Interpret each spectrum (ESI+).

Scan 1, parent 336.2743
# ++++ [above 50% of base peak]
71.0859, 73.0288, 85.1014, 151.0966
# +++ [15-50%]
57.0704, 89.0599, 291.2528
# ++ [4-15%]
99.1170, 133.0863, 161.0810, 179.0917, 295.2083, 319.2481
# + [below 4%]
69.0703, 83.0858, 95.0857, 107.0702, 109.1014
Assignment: Ion C17H38NO5+, likely [M+NH4]+ of C17H34O5; structure open. (p = 0.99). Elutes at 5.4 min.
Fragment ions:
  57.0704: C4H9+
  71.0859: C5H11+
  73.0288: C3H5O2+
  85.1014: C6H13+
  99.1170: C7H15+
  151.0966: C6H15O4+
  161.0810: C7H13O4+
  179.0917: C7H15O5+
  291.2528: C16H35O4+ (CH3NO lost)
  319.2481: C17H35O5+ (NH3 lost)
Candidates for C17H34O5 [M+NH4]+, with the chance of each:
  CCCCCCCCCCOCCOCCOCCOC=O (in silico), p=0.19
  not listed, p=0.81

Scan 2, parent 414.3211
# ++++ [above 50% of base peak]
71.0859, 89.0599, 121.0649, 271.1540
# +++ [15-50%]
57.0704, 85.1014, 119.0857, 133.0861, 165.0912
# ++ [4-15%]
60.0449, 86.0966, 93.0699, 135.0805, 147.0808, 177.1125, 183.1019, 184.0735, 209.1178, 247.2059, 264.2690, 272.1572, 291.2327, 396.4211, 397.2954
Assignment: The ion is C23H44NO5+. (p = 1.00). Elutes at 5.4 min.
Fragment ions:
  57.0704: C4H9+
  71.0859: C5H11+
  85.1014: C6H13+
  93.0699: C7H9+
  119.0857: C9H11+
  121.0649: C8H9O+
  135.0805: C9H11O+
  147.0808: C10H11O+
  165.0912: C10H13O2+
  183.1019: C10H15O3+
  184.0735: C9H12O4+•
  209.1178: C12H17O3+
  264.2690: C18H34N+
  271.1540: C14H23O5+
  397.2954: C23H41O5+ (NH3 lost)

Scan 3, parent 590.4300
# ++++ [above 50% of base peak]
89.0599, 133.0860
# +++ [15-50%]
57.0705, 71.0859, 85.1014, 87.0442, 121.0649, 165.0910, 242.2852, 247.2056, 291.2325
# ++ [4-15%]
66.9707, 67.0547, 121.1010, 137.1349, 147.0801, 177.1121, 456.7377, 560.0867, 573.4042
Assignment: The ion is C31H60NO9+. Class: Phenol ethers. (p = 1.00). Elutes at 5.4 min.
Fragment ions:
  57.0705: C4H9+
  67.0547: C5H7+
  71.0859: C5H11+
  85.1014: C6H13+
  87.0442: C4H7O2+
  121.0649: C8H9O+
  121.1010: C9H13+
  147.0801: C10H11O+
  165.0910: C10H13O2+
  242.2852: C16H36N+
  247.2056: C17H27O+
  291.2325: C19H31O2+

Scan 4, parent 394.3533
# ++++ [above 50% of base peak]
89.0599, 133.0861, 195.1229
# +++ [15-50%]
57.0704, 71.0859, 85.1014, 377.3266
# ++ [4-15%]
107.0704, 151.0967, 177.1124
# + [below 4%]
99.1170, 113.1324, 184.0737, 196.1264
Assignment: Ion C21H48NO5+, likely [M+NH4]+ of C21H44O5; structure open. Class: Organooxygen compounds. (p = 0.99). Elutes at 5.5 min.
Fragment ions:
  57.0704: C4H9+
  71.0859: C5H11+
  85.1014: C6H13+
  107.0704: C4H11O3+
  151.0967: C6H15O4+
  195.1229: C8H19O5+
  377.3266: C21H45O5+ (NH3 lost)
Candidates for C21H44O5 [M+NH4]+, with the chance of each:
  2-[2-[2-(2-tridecoxyethoxy)ethoxy]ethoxy]ethanol, CCCCCCCCCCCCCOCCOCCOCCOCCO, p=0.30
  2-[2-[2-[2-(11-methyldodecoxy)ethoxy]ethoxy]ethoxy]ethanol, CC(C)CCCCCCCCCCOCCOCCOCCOCCO, p=0.05
  not listed, p=0.65

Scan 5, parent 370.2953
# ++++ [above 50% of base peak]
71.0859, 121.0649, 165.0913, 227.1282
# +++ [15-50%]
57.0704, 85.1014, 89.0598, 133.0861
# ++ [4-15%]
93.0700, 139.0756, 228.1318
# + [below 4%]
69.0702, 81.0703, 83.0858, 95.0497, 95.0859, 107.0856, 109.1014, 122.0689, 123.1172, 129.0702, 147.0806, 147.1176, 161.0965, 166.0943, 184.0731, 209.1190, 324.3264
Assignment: Ion C21H40NO4+, likely [M+NH4]+ of C21H36O4; structure open. Class: Phenol ethers. (p = 0.97). Elutes at 5.4 min.
Fragment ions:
  57.0704: C4H9+
  71.0859: C5H11+
  85.1014: C6H13+
  93.0700: C7H9+
  121.0649: C8H9O+
  139.0756: C8H11O2+
  165.0913: C10H13O2+
  227.1282: C12H19O4+
Candidates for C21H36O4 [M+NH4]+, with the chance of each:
  CCCCCCC(C)(C)c1ccc(OCCOCCOCCO)cc1, p=0.30
  not listed, p=0.70

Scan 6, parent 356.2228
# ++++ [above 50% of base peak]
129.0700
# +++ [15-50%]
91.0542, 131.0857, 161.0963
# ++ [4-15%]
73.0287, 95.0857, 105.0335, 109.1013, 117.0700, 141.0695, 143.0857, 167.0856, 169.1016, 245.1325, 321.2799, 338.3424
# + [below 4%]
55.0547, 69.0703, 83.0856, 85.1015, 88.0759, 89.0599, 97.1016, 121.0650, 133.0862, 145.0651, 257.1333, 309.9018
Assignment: Ion C22H30NO3+, likely [M+NH4]+ of C22H26O3; structure open. (p = 0.95). Elutes at 5.5 min.
Fragment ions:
  73.0287: C3H5O2+
  91.0542: C7H7+
  95.0857: C7H11+
  105.0335: C7H5O+
  109.1013: C8H13+
  117.0700: C9H9+
  129.0700: C10H9+
  131.0857: C10H11+
  141.0695: C11H9+
  143.0857: C11H11+
  161.0963: C11H13O+
  167.0856: C13H11+
  169.1016: C13H13+
  245.1325: C19H17+

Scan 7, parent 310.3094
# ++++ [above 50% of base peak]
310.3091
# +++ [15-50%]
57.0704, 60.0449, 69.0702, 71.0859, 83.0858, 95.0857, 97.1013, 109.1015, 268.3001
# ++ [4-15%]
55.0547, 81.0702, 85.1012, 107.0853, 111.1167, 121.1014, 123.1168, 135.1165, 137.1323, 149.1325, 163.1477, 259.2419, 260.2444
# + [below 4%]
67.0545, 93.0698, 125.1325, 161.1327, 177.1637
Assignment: Ion formula probably C20H40NO+. (p = 0.83). Elutes at 5.5 min.
Fragment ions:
  55.0547: C4H7+
  57.0704: C4H9+
  60.0449: C2H6NO+
  67.0545: C5H7+
  69.0702: C5H9+
  71.0859: C5H11+
  81.0702: C6H9+
  83.0858: C6H11+
  85.1012: C6H13+
  93.0698: C7H9+
  95.0857: C7H11+
  97.1013: C7H13+
  107.0853: C8H11+
  109.1015: C8H13+
  111.1167: C8H15+
  121.1014: C9H13+
  123.1168: C9H15+
  125.1325: C9H17+
  135.1165: C10H15+
  137.1323: C10H17+
  149.1325: C11H17+
  161.1327: C12H17+
  163.1477: C12H19+
  268.3001: C18H38N+ (C2H2O lost)
  310.3091: precursor

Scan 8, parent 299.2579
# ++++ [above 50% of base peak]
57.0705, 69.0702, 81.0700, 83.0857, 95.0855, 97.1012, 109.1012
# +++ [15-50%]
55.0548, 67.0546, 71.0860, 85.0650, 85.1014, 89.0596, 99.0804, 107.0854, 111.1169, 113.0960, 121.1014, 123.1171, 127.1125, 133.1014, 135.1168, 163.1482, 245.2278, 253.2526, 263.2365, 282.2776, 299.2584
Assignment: The ion is C18H35O3+. (p = 1.00). Elutes at 5.5 min.
Fragment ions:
  55.0548: C4H7+
  57.0705: C4H9+
  67.0546: C5H7+
  69.0702: C5H9+
  71.0860: C5H11+
  81.0700: C6H9+
  83.0857: C6H11+
  85.0650: C5H9O+
  85.1014: C6H13+
  95.0855: C7H11+
  97.1012: C7H13+
  99.0804: C6H11O+
  107.0854: C8H11+
  109.1012: C8H13+
  111.1169: C8H15+
  113.0960: C7H13O+
  121.1014: C9H13+
  123.1171: C9H15+
  127.1125: C8H15O+
  133.1014: C10H13+
  135.1168: C10H15+
  163.1482: C12H19+
  245.2278: C18H29+ (3 H2O lost)
  253.2526: C17H33O+ (CH2O2 lost)
  263.2365: C18H31O+ (2 H2O lost)
  299.2584: precursor

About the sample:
Acquired on: Q Exactive
Study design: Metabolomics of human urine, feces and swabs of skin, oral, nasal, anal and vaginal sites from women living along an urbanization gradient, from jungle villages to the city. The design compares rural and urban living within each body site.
Run details: run type: blank; method: C18 positive ESI, Q Exactive
Project: Amerindians UrbanizationGradient
MassIVE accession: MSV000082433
